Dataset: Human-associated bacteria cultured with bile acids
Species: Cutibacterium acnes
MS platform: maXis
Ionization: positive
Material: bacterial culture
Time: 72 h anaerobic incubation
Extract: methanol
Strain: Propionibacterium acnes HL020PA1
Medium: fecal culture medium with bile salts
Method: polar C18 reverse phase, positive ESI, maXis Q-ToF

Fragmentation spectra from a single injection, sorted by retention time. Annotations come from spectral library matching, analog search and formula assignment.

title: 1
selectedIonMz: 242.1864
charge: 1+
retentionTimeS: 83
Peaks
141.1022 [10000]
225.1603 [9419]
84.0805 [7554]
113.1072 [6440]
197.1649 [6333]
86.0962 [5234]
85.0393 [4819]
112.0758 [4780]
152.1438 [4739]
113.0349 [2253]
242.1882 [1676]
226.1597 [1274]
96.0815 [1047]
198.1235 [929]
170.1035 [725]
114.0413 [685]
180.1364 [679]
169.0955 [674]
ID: Likely formula C12H23N3O2 ([M+H]+, ion C12H24N3O2+). (p = 0.85).
Fragment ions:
m/z 84.0805 C5H10N+
m/z 85.0393 C3H5N2O+
m/z 86.0962 C5H12N+
m/z 96.0815 C6H10N+
m/z 112.0758 C6H10NO+
m/z 113.0349 C4H5N2O2+
m/z 113.1072 C6H13N2+
m/z 141.1022 C7H13N2O+
m/z 152.1438 C10H18N+ (C2H6N2O2 lost)
m/z 197.1649 C11H21N2O+ (CH3NO lost)
m/z 198.1235 C9H16N3O2+ (C3H8 lost)
m/z 225.1603 C12H21N2O2+ (NH3 lost)
m/z 242.1882 precursor
Structure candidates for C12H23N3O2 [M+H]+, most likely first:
3-(4-aminobutyl)-6-(2-methylpropyl)piperazine-2,5-dione, CC(C)CC1NC(=O)C(CCCCN)NC1=O: 27%
3-(4-aminobutyl)-6-[(2S)-butan-2-yl]piperazine-2,5-dione, CCC(C)C1NC(=O)C(CCCCN)NC1=O (in silico): 8%
something else: 65%

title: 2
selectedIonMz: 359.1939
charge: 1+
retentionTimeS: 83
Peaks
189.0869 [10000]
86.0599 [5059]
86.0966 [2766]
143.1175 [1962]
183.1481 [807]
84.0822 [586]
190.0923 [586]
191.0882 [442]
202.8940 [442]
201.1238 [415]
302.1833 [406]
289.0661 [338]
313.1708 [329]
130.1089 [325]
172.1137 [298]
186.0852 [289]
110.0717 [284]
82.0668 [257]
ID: Likely formula C15H26N4O6 ([M+H]+, ion C15H27N4O6+). Class: Carboxylic acids and derivatives. (p = 0.95).
Fragment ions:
m/z 86.0599 C4H8NO+
m/z 86.0966 C5H12N+
m/z 143.1175 C7H15N2O+
m/z 189.0869 C7H13N2O4+
m/z 201.1238 C9H17N2O3+
Structure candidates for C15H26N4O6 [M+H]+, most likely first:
CC(C)CC(NC(=O)CN)C(=O)N1CC(O)CC1C(=O)NCC(=O)O (in silico): 10%
CCC(C)C(NC(=O)CN)C(=O)N1CC(O)CC1C(=O)NCC(=O)O (in silico): 4%
something else: 86%

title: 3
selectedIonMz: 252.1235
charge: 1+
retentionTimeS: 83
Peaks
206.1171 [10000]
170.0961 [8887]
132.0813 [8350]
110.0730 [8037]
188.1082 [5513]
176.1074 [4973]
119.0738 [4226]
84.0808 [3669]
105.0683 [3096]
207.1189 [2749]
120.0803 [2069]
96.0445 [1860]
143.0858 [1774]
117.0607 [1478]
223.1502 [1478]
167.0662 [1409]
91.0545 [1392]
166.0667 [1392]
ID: Likely formula C13H17NO4 ([M+H]+, ion C13H18NO4+). (p = 0.94).
Fragment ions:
m/z 84.0808 C5H10N+
m/z 91.0545 C7H7+
m/z 96.0445 C5H6NO+
m/z 119.0738 C8H9N+•
m/z 120.0803 C8H10N+
m/z 132.0813 C9H10N+
m/z 143.0858 C11H11+
m/z 170.0961 C12H12N+ (CH6O4 lost)
m/z 176.1074 C11H14NO+ (C2H4O3 lost)
m/z 206.1171 C12H16NO2+ (CH2O2 lost)
Structure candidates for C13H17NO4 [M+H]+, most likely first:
O=C(O)C1CC(O)CN1CC(O)c1ccccc1: 7%
O=C(O)C(Cc1ccccc1)NCC(O)C1CO1 (in silico): 3%
something else: 90%

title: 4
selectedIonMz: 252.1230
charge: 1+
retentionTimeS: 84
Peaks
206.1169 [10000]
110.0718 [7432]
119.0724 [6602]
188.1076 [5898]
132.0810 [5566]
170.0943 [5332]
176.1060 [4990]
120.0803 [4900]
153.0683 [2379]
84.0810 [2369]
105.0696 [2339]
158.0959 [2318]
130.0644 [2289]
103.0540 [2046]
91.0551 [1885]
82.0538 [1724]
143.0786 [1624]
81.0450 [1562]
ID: Likely formula C13H17NO4 ([M+H]+, ion C13H18NO4+). Class: Carboxylic acids and derivatives. (p = 0.96).
Fragment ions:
m/z 84.0810 C5H10N+
m/z 91.0551 C7H7+
m/z 103.0540 C8H7+
m/z 105.0696 C8H9+
m/z 119.0724 C8H9N+•
m/z 120.0803 C8H10N+
m/z 130.0644 C9H8N+
m/z 132.0810 C9H10N+
m/z 158.0959 C11H12N+ (C2H6O4 lost)
m/z 188.1076 C12H14NO+ (CH2O2 + H2O lost)
m/z 206.1169 C12H16NO2+ (CH2O2 lost)
Structure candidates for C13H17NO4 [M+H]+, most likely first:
O=C(O)C1CC(O)CN1CC(O)c1ccccc1: 7%
O=C(O)C(Cc1ccccc1)NCC(O)C1CO1 (in silico): 3%
something else: 90%

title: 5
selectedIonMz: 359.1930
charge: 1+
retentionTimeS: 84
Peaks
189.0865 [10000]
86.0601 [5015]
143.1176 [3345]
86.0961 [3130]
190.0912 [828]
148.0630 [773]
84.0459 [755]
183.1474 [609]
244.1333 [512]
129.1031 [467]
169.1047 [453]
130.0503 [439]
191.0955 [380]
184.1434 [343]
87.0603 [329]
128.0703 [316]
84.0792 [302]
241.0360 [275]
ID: Likely formula C15H26N4O6 ([M+H]+, ion C15H27N4O6+). (p = 0.94).
Fragment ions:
m/z 86.0601 C4H8NO+
m/z 86.0961 C5H12N+
m/z 129.1031 C6H13N2O+
m/z 130.0503 C5H8NO3+
m/z 143.1176 C7H15N2O+
m/z 189.0865 C7H13N2O4+
Structure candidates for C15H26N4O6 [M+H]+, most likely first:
CC(C)CC(NC(=O)CN)C(=O)N1CC(O)CC1C(=O)NCC(=O)O (in silico): 10%
CCC(C)C(NC(=O)CN)C(=O)N1CC(O)CC1C(=O)NCC(=O)O (in silico): 4%
something else: 86%

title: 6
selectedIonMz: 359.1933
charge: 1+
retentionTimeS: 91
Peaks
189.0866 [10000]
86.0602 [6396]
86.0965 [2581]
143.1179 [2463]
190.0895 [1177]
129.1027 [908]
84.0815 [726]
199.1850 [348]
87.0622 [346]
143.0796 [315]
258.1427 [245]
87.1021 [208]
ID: Likely formula C15H26N4O6 ([M+H]+, ion C15H27N4O6+). Class: Carboxylic acids and derivatives. (p = 0.96).
Fragment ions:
m/z 84.0815 C5H10N+
m/z 86.0602 C4H8NO+
m/z 86.0965 C5H12N+
m/z 129.1027 C6H13N2O+
m/z 143.1179 C7H15N2O+
m/z 189.0866 C7H13N2O4+
Structure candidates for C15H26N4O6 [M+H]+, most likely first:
CC(C)CC(NC(=O)CN)C(=O)N1CC(O)CC1C(=O)NCC(=O)O (in silico): 10%
CCC(C)C(NC(=O)CN)C(=O)N1CC(O)CC1C(=O)NCC(=O)O (in silico): 4%
something else: 86%

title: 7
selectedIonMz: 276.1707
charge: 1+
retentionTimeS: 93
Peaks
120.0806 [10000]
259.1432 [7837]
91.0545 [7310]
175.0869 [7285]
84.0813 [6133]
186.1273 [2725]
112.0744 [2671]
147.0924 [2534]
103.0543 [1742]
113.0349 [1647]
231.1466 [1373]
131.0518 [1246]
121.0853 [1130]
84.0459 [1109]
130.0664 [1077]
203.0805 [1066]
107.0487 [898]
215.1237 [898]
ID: Ion formula C15H22N3O2+; adduct and structure open. Class: Carboxylic acids and derivatives. (p = 1.00).
Fragment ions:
m/z 84.0813 C5H10N+
m/z 91.0545 C7H7+
m/z 103.0543 C8H7+
m/z 107.0487 C7H7O+
m/z 113.0349 C4H5N2O2+
m/z 120.0806 C8H10N+
m/z 147.0924 C9H11N2+
m/z 175.0869 C10H11N2O+
m/z 186.1273 C13H16N+ (C2H6N2O2 lost)
m/z 203.0805 C11H11N2O2+ (C4H11N lost)
m/z 259.1432 C15H19N2O2+ (NH3 lost)
Structure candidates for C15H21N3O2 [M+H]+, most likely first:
3-(4-aminobutyl)-6-benzylpiperazine-2,5-dione, NCCCCC1NC(=O)C(Cc2ccccc2)NC1=O: 41%
something else: 59%

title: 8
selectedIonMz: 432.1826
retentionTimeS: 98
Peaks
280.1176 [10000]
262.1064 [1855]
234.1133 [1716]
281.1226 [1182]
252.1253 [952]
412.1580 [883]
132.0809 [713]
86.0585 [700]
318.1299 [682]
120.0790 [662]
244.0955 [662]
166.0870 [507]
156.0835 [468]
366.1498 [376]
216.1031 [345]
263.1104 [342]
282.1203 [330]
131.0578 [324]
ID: Unknown.

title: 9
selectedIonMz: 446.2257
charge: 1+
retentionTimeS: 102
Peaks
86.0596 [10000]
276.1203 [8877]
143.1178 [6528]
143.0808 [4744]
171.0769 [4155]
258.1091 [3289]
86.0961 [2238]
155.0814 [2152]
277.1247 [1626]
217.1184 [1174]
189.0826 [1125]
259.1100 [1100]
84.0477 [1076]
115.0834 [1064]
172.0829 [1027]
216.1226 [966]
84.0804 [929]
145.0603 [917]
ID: Likely formula C18H31N5O8 ([M+H]+, ion C18H32N5O8+). (p = 0.92).
Fragment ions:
m/z 84.0804 C5H10N+
m/z 86.0596 C4H8NO+
m/z 86.0961 C5H12N+
m/z 143.0808 C6H11N2O2+
m/z 143.1178 C7H15N2O+
m/z 145.0603 C5H9N2O3+
m/z 155.0814 C7H11N2O2+
m/z 171.0769 C7H11N2O3+
m/z 216.1226 C10H18NO4+
m/z 217.1184 C9H17N2O4+
m/z 258.1091 C10H16N3O5+
Structure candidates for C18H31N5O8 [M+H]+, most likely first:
CC(C)CC(NC(=O)CN)C(=O)N1CC(O)CC1C(=O)NCC(=O)NC(CO)C(=O)O (in silico): 7%
CCC(C)C(NC(=O)CN)C(=O)N1CC(O)CC1C(=O)NCC(=O)NC(CO)C(=O)O (in silico): 4%
something else: 89%

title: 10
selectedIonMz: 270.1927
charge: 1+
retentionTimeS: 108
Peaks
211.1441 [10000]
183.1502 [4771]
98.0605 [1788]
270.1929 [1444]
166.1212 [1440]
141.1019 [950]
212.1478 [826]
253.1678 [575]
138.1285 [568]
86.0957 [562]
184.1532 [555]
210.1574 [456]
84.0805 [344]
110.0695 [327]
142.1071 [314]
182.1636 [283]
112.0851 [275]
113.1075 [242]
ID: Likely formula C12H23N5O2 ([M+H]+, ion C12H24N5O2+). Class: Carboxylic acids and derivatives. (p = 0.96).
Fragment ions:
m/z 86.0957 C5H12N+
m/z 98.0605 C5H8NO+
m/z 138.1285 C9H16N+
m/z 141.1019 C7H13N2O+
m/z 166.1212 C8H14N4+•
m/z 183.1502 C10H19N2O+ (C2H5N3O lost)
m/z 211.1441 C11H19N2O2+ (CH5N3 lost)
m/z 270.1929 precursor
Structure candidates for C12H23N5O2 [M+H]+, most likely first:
cyclo(L-Leu-Arg), CC(C)CC1NC(=O)C(CCCNC(=N)N)NC1=O: 44%
CCC(C)C1NC(=O)C(CCCNC(=N)N)NC1=O (in silico): 7%
something else: 49%

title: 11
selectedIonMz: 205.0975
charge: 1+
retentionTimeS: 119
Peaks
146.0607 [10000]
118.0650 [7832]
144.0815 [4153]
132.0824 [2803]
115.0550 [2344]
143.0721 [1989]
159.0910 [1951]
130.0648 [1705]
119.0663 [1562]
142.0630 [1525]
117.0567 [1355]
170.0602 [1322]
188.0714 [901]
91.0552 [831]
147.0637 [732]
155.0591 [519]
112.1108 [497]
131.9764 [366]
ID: C11H12N2O2, seen as [M+H]+. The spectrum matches Tryptophan, NC(Cc1c[nH]c2ccccc12)C(=O)O (MSI level 2).
Fragment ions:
m/z 91.0552 C7H7+
m/z 115.0550 C9H7+ (C2H6N2O2 lost)
m/z 117.0567 C8H7N+•
m/z 118.0650 C8H8N+ (*c1c[nH]c2ccccc12)
m/z 130.0648 C9H8N+ indolylmethyl (quinolinium)
m/z 143.0721 C10H9N+•
m/z 144.0815 C10H10N+ (CH3NO2 lost)
m/z 146.0607 C9H8NO+ (C2H5NO lost)
m/z 159.0910 C10H11N2+ tryptophan immonium
m/z 170.0602 C11H8NO+ (H2O + NH3 lost)
m/z 188.0714 C11H10NO2+ (NH3 lost)

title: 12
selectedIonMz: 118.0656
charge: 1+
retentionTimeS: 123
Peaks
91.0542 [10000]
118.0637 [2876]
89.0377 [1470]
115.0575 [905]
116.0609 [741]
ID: Ion formula C8H8N+; adduct and structure open. (p = 1.00).
Fragment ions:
m/z 89.0377 C7H5+ (CH3N lost)
m/z 91.0542 C7H7+ (HCN lost)

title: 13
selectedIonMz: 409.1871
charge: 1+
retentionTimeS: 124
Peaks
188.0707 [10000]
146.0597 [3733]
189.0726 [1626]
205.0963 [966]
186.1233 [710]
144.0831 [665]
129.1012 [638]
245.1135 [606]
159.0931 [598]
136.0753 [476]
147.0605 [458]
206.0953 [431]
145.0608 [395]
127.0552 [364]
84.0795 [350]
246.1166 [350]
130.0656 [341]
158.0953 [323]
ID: Ion formula C22H25N4O4+; adduct and structure open. Class: Indoles and derivatives. (p = 0.99).
Fragment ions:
m/z 136.0753 C8H10NO+
m/z 146.0597 C9H8NO+
m/z 186.1233 C8H16N3O2+
m/z 188.0707 C11H10NO2+
m/z 205.0963 C11H13N2O2+
Structure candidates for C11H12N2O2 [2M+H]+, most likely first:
Tryptophan, NC(Cc1c[nH]c2ccccc12)C(=O)O: 30%
something else: 70%

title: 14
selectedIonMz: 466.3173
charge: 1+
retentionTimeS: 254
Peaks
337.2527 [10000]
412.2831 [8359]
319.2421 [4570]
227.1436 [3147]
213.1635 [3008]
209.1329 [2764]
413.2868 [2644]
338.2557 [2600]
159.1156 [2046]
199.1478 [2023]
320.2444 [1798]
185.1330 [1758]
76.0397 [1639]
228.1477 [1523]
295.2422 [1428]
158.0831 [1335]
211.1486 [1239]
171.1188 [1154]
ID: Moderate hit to glycocholic acid, CC(CCC(=O)NCC(=O)O)C1CCC2C3C(O)CC4CC(O)CCC4(C)C3CC(O)C12C; C26H43NO6 as [M+H]+. The formula is firmer than the structure. Compound class: Lipids and lipid-like molecules / Steroids and steroid derivatives.
Fragment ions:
m/z 185.1330 C14H17+
m/z 199.1478 C15H19+
m/z 209.1329 C16H17+
m/z 211.1486 C16H19+
m/z 213.1635 C16H21+
m/z 227.1436 C16H19O+
m/z 319.2421 C24H31+
m/z 337.2527 C24H33O+
m/z 412.2831 C26H38NO3+ (3 H2O lost)

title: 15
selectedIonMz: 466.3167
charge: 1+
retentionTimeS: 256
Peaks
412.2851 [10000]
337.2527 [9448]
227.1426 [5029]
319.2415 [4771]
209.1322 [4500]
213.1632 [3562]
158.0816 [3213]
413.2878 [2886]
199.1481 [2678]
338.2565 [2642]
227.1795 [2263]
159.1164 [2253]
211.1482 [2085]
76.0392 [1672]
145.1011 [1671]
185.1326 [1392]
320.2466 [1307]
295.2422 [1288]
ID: Putatively glycocholic acid (C26H43NO6, [M+H]+): CC(CCC(=O)NCC(=O)O)C1CCC2C3C(O)CC4CC(O)CCC4(C)C3CC(O)C12C. Compound class: Lipids and lipid-like molecules > Steroids and steroid derivatives.
Fragment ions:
m/z 145.1011 C11H13+
m/z 158.0816 C7H12NO3+ (*C(C)CCC(=O)NCC(=O)O)
m/z 159.1164 C12H15+
m/z 185.1326 C14H17+
m/z 199.1481 C15H19+
m/z 209.1322 C16H17+
m/z 211.1482 C16H19+
m/z 213.1632 C16H21+
m/z 227.1426 C16H19O+
m/z 227.1795 C17H23+
m/z 319.2415 C24H31+
m/z 337.2527 C24H33O+
m/z 412.2851 C26H38NO3+ (3 H2O lost)

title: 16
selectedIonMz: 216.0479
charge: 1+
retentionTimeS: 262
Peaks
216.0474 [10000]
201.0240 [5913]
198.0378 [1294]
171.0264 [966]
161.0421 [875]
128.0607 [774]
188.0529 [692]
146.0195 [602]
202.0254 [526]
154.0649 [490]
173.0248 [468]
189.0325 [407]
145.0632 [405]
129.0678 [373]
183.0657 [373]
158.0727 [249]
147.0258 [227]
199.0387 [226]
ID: Likely formula C12H9NOS ([M+H]+, ion C12H10NOS+). (p = 0.98).
Fragment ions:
m/z 146.0195 C9H6S+•
m/z 154.0649 C11H8N+ (CH2OS lost)
m/z 161.0421 C10H9S+ (C2HNO lost)
m/z 171.0264 C11H7S+ (CH3NO lost)
m/z 188.0529 C11H10NS+ (CO lost)
m/z 198.0378 C12H8NS+ (H2O lost)
m/z 201.0240 C11H7NOS+•
m/z 216.0474 precursor

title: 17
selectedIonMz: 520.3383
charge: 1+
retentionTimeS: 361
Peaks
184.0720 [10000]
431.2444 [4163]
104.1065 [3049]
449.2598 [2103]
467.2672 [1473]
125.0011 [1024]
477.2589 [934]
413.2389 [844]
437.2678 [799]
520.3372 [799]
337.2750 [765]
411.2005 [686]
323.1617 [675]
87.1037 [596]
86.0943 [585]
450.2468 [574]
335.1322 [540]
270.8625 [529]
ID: Fragments are those of a lysophosphatidylcholine. Mass fits LPC 18:2, C26H50NO7P, as [M+H]+.
Fragment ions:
m/z 104.1065 C5H14NO+
m/z 184.0720 C9H12O4+•
m/z 323.1617 C14H28O6P+
m/z 337.2750 C21H37O3+
m/z 431.2444 C21H38NO6P+•
m/z 437.2678 C21H42O7P+ (C5H9N lost)
m/z 520.3372 precursor

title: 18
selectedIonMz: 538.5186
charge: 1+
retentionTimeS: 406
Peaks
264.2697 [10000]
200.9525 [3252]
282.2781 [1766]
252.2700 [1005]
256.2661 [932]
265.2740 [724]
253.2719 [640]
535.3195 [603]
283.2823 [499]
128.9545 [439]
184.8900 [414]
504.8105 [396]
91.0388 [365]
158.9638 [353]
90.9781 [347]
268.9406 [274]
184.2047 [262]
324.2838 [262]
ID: ceramide; Cer 18:1;O2/16:0; C34H67NO3; [M+H]+. Double-bond positions are not determined.
Fragment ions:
m/z 264.2697 C18H34N+
m/z 282.2781 C18H36NO+

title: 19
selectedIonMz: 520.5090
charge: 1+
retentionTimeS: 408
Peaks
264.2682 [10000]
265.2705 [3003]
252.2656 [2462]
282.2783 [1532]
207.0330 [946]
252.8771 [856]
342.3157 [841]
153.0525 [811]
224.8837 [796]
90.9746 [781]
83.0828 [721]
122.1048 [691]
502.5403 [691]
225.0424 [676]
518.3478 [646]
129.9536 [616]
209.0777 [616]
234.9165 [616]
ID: Ion formula C34H66NO2+; adduct and structure open. Class: Sphingolipids. (p = 1.00).
Fragment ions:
m/z 264.2682 C18H34N+
m/z 282.2783 C18H36NO+

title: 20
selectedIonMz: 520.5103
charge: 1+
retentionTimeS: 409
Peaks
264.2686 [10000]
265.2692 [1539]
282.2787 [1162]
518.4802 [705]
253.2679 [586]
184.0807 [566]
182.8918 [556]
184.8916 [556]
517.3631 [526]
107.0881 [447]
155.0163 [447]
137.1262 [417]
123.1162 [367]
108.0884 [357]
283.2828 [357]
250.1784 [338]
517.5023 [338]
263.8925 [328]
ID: Ion formula C34H66NO2+; adduct and structure open. Class: Sphingolipids. (p = 0.94).
Fragment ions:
m/z 264.2686 C18H34N+
m/z 282.2787 C18H36NO+

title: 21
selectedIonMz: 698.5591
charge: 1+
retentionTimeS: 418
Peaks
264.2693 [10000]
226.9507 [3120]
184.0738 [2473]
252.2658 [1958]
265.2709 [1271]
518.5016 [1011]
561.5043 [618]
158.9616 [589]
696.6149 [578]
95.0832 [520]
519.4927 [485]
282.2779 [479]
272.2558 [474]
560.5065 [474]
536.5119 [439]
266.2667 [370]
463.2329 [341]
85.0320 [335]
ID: Head-group and chain ions give hexosylceramide: HexCer 18:1;O2/16:1, C40H75NO8, [M+H]+.
Fragment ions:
m/z 264.2693 C18H34N+
m/z 519.4927 C38H63+
